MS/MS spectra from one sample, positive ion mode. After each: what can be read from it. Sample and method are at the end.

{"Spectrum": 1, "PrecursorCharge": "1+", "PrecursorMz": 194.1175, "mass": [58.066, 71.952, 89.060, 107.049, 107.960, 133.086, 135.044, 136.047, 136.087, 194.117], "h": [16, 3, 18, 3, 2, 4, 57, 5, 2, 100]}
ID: Fragments: 135.044 C8H7O2+, 107.049 C7H7O+, 58.066 C3H8N+. Ion formula C11H16NO2+; adduct and structure open. Estimated probability 1.00. RT = 6.9 min.
Possible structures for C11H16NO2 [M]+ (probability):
- (4-carboxyphenyl)methyl-trimethylazanium, C[N+](C)(C)Cc1ccc(C(=O)O)cc1, p=15%
- something else, p=85%

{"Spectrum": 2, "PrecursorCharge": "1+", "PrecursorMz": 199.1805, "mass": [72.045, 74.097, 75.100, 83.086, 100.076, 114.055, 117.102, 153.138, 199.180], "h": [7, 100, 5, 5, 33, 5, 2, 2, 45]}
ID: Fragment formulas: 100.076 C5H10NO+, 74.097 C4H12N+, 72.045 C3H6NO+. Likely formula C11H22N2O ([M+H]+, ion C11H23N2O+). Likely class: Organic carbonic acids and derivatives. Estimated probability 0.95. RT = 6.8 min.
Possible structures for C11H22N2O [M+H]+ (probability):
- 3-cyclohexyl-1,1-diethylurea, CCN(CC)C(=O)NC1CCCCC1, p=20%
- something else, p=80%

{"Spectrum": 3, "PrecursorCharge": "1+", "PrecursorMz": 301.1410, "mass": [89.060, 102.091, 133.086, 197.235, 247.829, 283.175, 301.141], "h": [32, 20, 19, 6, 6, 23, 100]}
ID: No annotation. RT = 6.7 min

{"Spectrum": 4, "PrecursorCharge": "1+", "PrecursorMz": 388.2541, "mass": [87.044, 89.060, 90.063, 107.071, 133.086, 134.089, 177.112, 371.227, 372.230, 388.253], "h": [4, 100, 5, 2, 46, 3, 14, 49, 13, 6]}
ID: Peaks explained: 371.227 C16H35O9+, 177.112 C8H17O4+, 133.086 C6H13O3+, 89.060 C4H9O2+. Octaethylene glycol, OCCOCCOCCOCCOCCOCCOCCOCCO; C16H34O9, [M+NH4]+. No standard was run. Likely class: Organooxygen compounds. Estimated probability 0.91. RT = 6.8 min.
Possible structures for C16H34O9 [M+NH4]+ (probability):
- Octaethylene glycol, OCCOCCOCCOCCOCCOCCOCCOCCO, p=91%
- something else, p=9%

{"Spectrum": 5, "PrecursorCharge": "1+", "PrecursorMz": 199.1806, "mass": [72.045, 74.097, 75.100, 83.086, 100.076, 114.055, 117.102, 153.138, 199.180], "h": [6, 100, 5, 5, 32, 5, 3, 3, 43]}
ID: Likely formula C11H22N2O ([M+H]+, ion C11H23N2O+). Likely class: Organic carbonic acids and derivatives. Estimated probability 0.95. RT = 7.2 min.
Possible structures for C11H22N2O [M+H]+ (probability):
- 3-cyclohexyl-1,1-diethylurea, CCN(CC)C(=O)NC1CCCCC1, p=20%
- something else, p=80%

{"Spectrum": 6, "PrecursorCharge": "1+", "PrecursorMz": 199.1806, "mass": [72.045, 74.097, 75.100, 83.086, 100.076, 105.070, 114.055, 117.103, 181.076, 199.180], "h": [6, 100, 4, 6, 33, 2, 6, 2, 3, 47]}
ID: Peaks explained: 100.076 C5H10NO+, 74.097 C4H12N+, 72.045 C3H6NO+. Likely formula C11H22N2O ([M+H]+, ion C11H23N2O+). Likely class: Organic carbonic acids and derivatives. Estimated probability 0.95. RT = 7.1 min.
Possible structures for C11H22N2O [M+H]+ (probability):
- 3-cyclohexyl-1,1-diethylurea, CCN(CC)C(=O)NC1CCCCC1, p=20%
- something else, p=80%

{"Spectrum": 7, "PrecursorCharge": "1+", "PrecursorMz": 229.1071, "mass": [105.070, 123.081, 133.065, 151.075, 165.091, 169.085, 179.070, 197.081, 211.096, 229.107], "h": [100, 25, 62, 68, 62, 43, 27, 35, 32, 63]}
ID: Likely formula C11H16O5 ([M+H]+, ion C11H17O5+). Estimated probability 0.96. RT = 7.1 min.
Possible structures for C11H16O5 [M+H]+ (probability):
- COC(=O)C1C(=O)OCC2C(C)CC(O)C12, p=4%
- COC1OC2(C)C(O)CC3C1COC(=O)C32, p=4%
- COC(=O)C1COC(=O)C2C(C)C(O)CC12, p=3%
- something else, p=89%

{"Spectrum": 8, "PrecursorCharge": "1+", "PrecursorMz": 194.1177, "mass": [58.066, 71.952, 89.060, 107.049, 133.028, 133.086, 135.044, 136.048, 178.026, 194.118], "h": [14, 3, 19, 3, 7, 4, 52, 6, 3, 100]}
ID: Ion formula C11H16NO2+; adduct and structure open. Estimated probability 1.00. RT = 7.2 min.
Possible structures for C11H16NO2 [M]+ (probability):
- (4-carboxyphenyl)methyl-trimethylazanium, C[N+](C)(C)Cc1ccc(C(=O)O)cc1, p=15%
- something else, p=85%

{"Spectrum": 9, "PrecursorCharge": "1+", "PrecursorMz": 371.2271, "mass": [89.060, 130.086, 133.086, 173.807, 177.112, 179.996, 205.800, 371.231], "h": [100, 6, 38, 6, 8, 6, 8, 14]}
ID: Octaethylene glycol, OCCOCCOCCOCCOCCOCCOCCOCCO; C16H34O9, [M+H]+. No standard was run. Likely class: Organooxygen compounds. Estimated probability 0.90. RT = 7.0 min.
Possible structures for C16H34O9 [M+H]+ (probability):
- Octaethylene glycol, OCCOCCOCCOCCOCCOCCOCCOCCO, p=90%
- something else, p=10%

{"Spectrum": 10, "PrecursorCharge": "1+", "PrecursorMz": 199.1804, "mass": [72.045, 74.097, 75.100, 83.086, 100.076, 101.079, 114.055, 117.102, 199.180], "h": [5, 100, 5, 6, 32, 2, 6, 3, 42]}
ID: Likely formula C11H22N2O ([M+H]+, ion C11H23N2O+). Likely class: Organic carbonic acids and derivatives. Estimated probability 0.95. RT = 6.9 min.
Possible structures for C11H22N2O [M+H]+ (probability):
- 3-cyclohexyl-1,1-diethylurea, CCN(CC)C(=O)NC1CCCCC1, p=20%
- something else, p=80%

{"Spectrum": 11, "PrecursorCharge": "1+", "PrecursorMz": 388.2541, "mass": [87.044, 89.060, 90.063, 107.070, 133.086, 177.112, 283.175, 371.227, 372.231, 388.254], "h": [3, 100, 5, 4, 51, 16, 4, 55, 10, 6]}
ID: Octaethylene glycol, OCCOCCOCCOCCOCCOCCOCCOCCO; C16H34O9, [M+NH4]+. No standard was run. Likely class: Organooxygen compounds. Estimated probability 0.91. RT = 6.8 min.
Possible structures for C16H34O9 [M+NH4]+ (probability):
- Octaethylene glycol, OCCOCCOCCOCCOCCOCCOCCOCCO, p=91%
- something else, p=9%

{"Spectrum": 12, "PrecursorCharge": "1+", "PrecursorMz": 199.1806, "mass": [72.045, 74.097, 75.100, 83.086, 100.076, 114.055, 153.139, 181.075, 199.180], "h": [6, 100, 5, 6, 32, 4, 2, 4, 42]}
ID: Fragment formulas: 100.076 C5H10NO+, 74.097 C4H12N+. Likely formula C11H22N2O ([M+H]+, ion C11H23N2O+). Likely class: Organic carbonic acids and derivatives. Estimated probability 0.95. RT = 7.1 min.
Possible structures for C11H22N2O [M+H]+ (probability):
- 3-cyclohexyl-1,1-diethylurea, CCN(CC)C(=O)NC1CCCCC1, p=20%
- something else, p=80%

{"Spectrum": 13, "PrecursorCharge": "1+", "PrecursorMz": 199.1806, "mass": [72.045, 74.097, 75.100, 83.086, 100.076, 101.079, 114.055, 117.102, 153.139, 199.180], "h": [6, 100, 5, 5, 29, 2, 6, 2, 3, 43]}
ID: Likely formula C11H22N2O ([M+H]+, ion C11H23N2O+). Likely class: Organic carbonic acids and derivatives. Estimated probability 0.95. RT = 7.3 min.
Possible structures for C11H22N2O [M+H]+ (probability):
- 3-cyclohexyl-1,1-diethylurea, CCN(CC)C(=O)NC1CCCCC1, p=20%
- something else, p=80%

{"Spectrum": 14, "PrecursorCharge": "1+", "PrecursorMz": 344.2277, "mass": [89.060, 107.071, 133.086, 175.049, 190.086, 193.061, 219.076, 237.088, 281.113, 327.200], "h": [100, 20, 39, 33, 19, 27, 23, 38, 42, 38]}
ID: Main product ions: 133.086 C6H13O3+, 89.060 C4H9O2+. heptaethylene glycol, OCCOCCOCCOCCOCCOCCOCCO; C14H30O8, [M+NH4]+. No standard was run. Estimated probability 1.00. RT = 6.8 min.
Possible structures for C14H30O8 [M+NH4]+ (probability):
- heptaethylene glycol, OCCOCCOCCOCCOCCOCCOCCO, p=100%
- something else, p=0%

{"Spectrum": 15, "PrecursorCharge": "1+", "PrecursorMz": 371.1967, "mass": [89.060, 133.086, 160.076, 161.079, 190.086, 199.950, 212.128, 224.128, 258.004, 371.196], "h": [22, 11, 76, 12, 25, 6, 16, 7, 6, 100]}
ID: Ion formula C21H27N2O4+; adduct and structure open. Estimated probability 0.98. RT = 7.2 min

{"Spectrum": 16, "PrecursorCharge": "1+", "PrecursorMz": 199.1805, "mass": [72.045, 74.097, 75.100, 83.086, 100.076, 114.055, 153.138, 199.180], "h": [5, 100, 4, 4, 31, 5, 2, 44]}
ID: Likely formula C11H22N2O ([M+H]+, ion C11H23N2O+). Likely class: Organic carbonic acids and derivatives. Estimated probability 0.95. RT = 6.8 min.
Possible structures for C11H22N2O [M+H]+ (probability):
- 3-cyclohexyl-1,1-diethylurea, CCN(CC)C(=O)NC1CCCCC1, p=20%
- something else, p=80%

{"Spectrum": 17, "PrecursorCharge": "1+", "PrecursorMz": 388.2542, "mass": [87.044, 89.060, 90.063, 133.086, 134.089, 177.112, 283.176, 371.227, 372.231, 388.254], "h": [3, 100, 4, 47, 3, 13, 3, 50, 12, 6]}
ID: Main product ions: 371.227 C16H35O9+, 89.060 C4H9O2+. Octaethylene glycol, OCCOCCOCCOCCOCCOCCOCCOCCO; C16H34O9, [M+NH4]+. No standard was run. Likely class: Organooxygen compounds. Estimated probability 0.91. RT = 6.7 min.
Possible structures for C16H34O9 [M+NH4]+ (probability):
- Octaethylene glycol, OCCOCCOCCOCCOCCOCCOCCOCCO, p=91%
- something else, p=9%

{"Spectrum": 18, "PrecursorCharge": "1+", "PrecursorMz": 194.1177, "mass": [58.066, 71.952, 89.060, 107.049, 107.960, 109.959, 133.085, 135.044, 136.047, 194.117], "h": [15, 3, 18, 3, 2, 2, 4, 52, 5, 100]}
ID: Assigned ions: 135.044 C8H7O2+, 107.049 C7H7O+, 58.066 C3H8N+. Ion formula C11H16NO2+; adduct and structure open. Estimated probability 1.00. RT = 6.8 min.
Possible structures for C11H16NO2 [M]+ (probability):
- (4-carboxyphenyl)methyl-trimethylazanium, C[N+](C)(C)Cc1ccc(C(=O)O)cc1, p=15%
- something else, p=85%

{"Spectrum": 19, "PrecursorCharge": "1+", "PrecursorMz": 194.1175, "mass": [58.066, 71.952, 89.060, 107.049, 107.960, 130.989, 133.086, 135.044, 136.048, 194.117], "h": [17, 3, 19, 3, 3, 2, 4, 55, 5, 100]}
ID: Peaks explained: 135.044 C8H7O2+, 58.066 C3H8N+. Ion formula C11H16NO2+; adduct and structure open. Estimated probability 1.00. RT = 7.0 min.
Possible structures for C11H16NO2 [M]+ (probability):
- (4-carboxyphenyl)methyl-trimethylazanium, C[N+](C)(C)Cc1ccc(C(=O)O)cc1, p=15%
- something else, p=85%

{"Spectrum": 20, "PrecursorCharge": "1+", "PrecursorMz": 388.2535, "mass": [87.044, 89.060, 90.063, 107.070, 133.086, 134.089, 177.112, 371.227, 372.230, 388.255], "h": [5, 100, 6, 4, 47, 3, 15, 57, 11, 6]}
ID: Octaethylene glycol, OCCOCCOCCOCCOCCOCCOCCOCCO; C16H34O9, [M+NH4]+. No standard was run. Likely class: Organooxygen compounds. Estimated probability 0.91. RT = 6.9 min.
Possible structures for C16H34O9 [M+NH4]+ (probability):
- Octaethylene glycol, OCCOCCOCCOCCOCCOCCOCCOCCO, p=91%
- something else, p=9%

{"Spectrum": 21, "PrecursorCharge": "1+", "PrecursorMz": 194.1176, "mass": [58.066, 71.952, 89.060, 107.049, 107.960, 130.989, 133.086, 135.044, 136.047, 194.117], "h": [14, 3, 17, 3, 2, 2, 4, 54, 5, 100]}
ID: Assigned ions: 135.044 C8H7O2+, 107.049 C7H7O+, 58.066 C3H8N+. Ion formula C11H16NO2+; adduct and structure open. Estimated probability 1.00. RT = 7.0 min.
Possible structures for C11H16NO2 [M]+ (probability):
- (4-carboxyphenyl)methyl-trimethylazanium, C[N+](C)(C)Cc1ccc(C(=O)O)cc1, p=15%
- something else, p=85%

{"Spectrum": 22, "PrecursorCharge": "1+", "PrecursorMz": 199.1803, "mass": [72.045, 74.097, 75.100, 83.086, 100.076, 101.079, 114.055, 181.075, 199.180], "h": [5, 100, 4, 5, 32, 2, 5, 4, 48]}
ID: Likely formula C11H22N2O ([M+H]+, ion C11H23N2O+). Likely class: Organic carbonic acids and derivatives. Estimated probability 0.95. RT = 7.0 min.
Possible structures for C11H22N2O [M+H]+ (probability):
- 3-cyclohexyl-1,1-diethylurea, CCN(CC)C(=O)NC1CCCCC1, p=20%
- something else, p=80%

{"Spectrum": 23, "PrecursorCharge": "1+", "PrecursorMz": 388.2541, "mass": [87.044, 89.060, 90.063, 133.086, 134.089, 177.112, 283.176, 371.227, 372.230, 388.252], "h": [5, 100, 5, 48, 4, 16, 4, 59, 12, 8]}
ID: Octaethylene glycol, OCCOCCOCCOCCOCCOCCOCCOCCO; C16H34O9, [M+NH4]+. No standard was run. Likely class: Organooxygen compounds. Estimated probability 0.91. RT = 7.1 min.
Possible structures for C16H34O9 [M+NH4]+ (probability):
- Octaethylene glycol, OCCOCCOCCOCCOCCOCCOCCOCCO, p=91%
- something else, p=9%

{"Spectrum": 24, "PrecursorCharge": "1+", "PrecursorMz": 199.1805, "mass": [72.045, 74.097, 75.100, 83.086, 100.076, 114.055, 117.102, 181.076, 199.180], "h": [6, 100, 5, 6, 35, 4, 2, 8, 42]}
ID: Likely formula C11H22N2O ([M+H]+, ion C11H23N2O+). Likely class: Organic carbonic acids and derivatives. Estimated probability 0.95. RT = 7.0 min.
Possible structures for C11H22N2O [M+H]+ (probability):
- 3-cyclohexyl-1,1-diethylurea, CCN(CC)C(=O)NC1CCCCC1, p=20%
- something else, p=80%

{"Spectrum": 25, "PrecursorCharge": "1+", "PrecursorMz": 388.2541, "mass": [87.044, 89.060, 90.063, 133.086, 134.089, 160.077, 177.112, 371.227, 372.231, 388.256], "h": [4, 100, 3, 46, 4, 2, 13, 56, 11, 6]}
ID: Octaethylene glycol, OCCOCCOCCOCCOCCOCCOCCOCCO; C16H34O9, [M+NH4]+. No standard was run. Likely class: Organooxygen compounds. Estimated probability 0.91. RT = 7.0 min.
Possible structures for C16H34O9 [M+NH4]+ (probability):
- Octaethylene glycol, OCCOCCOCCOCCOCCOCCOCCOCCO, p=91%
- something else, p=9%

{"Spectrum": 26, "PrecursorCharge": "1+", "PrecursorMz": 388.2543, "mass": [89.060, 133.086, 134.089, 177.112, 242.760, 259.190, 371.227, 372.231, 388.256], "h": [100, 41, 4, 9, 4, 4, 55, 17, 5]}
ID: Octaethylene glycol, OCCOCCOCCOCCOCCOCCOCCOCCO; C16H34O9, [M+NH4]+. No standard was run. Likely class: Organooxygen compounds. Estimated probability 0.90. RT = 7.3 min.
Possible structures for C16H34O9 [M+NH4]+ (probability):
- Octaethylene glycol, OCCOCCOCCOCCOCCOCCOCCOCCO, p=90%
- something else, p=10%

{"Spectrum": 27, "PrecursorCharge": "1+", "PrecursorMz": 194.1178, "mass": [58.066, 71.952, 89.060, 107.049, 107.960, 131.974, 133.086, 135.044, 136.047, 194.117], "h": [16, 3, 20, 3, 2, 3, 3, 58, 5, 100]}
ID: Fragments: 135.044 C8H7O2+, 58.066 C3H8N+. Ion formula C11H16NO2+; adduct and structure open. Estimated probability 1.00. RT = 7.3 min.
Possible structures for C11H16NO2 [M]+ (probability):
- (4-carboxyphenyl)methyl-trimethylazanium, C[N+](C)(C)Cc1ccc(C(=O)O)cc1, p=15%
- something else, p=85%

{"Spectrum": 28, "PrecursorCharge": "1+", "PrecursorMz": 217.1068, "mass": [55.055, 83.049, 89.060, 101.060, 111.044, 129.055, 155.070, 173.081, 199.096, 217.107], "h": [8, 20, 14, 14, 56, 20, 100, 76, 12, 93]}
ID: Main product ions: 173.081 C8H13O4+, 155.070 C8H11O3+. Ion formula C10H17O5+; adduct and structure open. Estimated probability 0.99. RT = 6.9 min

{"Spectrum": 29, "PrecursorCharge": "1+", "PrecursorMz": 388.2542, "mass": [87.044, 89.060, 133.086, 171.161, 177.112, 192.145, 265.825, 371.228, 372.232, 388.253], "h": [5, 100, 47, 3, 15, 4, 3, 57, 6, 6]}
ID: Main product ions: 371.228 C16H35O9+, 177.112 C8H17O4+, 133.086 C6H13O3+, 89.060 C4H9O2+, 87.044 C4H7O2+. Octaethylene glycol, OCCOCCOCCOCCOCCOCCOCCOCCO; C16H34O9, [M+NH4]+. No standard was run. Likely class: Organooxygen compounds. Estimated probability 0.91. RT = 7.2 min.
Possible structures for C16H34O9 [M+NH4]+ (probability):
- Octaethylene glycol, OCCOCCOCCOCCOCCOCCOCCOCCO, p=91%
- something else, p=9%

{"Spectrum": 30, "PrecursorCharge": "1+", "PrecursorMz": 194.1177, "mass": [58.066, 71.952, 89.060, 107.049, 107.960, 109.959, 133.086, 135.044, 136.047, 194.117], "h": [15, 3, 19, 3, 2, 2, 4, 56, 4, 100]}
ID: Peaks explained: 135.044 C8H7O2+, 58.066 C3H8N+. Ion formula C11H16NO2+; adduct and structure open. Estimated probability 1.00. RT = 6.7 min.
Possible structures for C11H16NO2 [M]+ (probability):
- (4-carboxyphenyl)methyl-trimethylazanium, C[N+](C)(C)Cc1ccc(C(=O)O)cc1, p=15%
- something else, p=85%

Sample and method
Species: Mitragyna speciosa
MS platform: Q Exactive Plus
Run details: method: positive mode, Q Exactive Plus; material: leaf; strain: red vein
Data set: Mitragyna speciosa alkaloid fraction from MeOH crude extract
Keywords: Natural Product
